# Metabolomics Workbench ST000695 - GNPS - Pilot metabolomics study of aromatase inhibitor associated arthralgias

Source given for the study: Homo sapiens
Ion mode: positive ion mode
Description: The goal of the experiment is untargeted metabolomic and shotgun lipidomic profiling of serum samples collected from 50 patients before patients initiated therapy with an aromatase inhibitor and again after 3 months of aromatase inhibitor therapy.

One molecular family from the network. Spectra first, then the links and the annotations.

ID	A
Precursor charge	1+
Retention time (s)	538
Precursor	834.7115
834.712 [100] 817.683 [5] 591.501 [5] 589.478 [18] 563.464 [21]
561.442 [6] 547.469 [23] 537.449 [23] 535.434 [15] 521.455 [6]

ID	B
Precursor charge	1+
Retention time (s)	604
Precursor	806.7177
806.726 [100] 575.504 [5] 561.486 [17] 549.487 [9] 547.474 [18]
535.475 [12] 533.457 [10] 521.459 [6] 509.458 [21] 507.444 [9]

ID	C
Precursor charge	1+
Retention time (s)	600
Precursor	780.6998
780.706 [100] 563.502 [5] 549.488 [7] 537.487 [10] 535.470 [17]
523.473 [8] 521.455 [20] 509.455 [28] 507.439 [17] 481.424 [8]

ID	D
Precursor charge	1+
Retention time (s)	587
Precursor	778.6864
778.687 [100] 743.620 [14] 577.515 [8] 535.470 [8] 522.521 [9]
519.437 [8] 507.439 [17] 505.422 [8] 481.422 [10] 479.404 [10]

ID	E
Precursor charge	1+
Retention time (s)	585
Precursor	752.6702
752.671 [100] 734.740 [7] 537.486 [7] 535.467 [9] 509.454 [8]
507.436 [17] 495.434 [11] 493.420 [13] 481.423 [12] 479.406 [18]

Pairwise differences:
B = C +C2H2 (26.018)
A = B +CO (27.994)
B = E +C4H6 (54.048)
B = D +C2H4 (28.031)

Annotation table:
B: Ion C50H96NO6+, likely [M+NH4]+ of C50H92O6; structure open. Class: Glycerolipids.
C: Ion C48H94NO6+, likely [M+NH4]+ of C48H90O6; structure open. Class: Glycerolipids.
A: Formula only (level 4): ion C51H96NO7+; adduct uncertain.
E: [M+NH4]+ of TG 43:1, C46H86O6 (rule-based lipid annotation).
D: Fragment formulas: 522.521 C34H68NO2+, 507.439 C32H59O4+, 505.422 C32H57O4+, 481.422 C30H57O4+. The ion is C48H92NO6+.
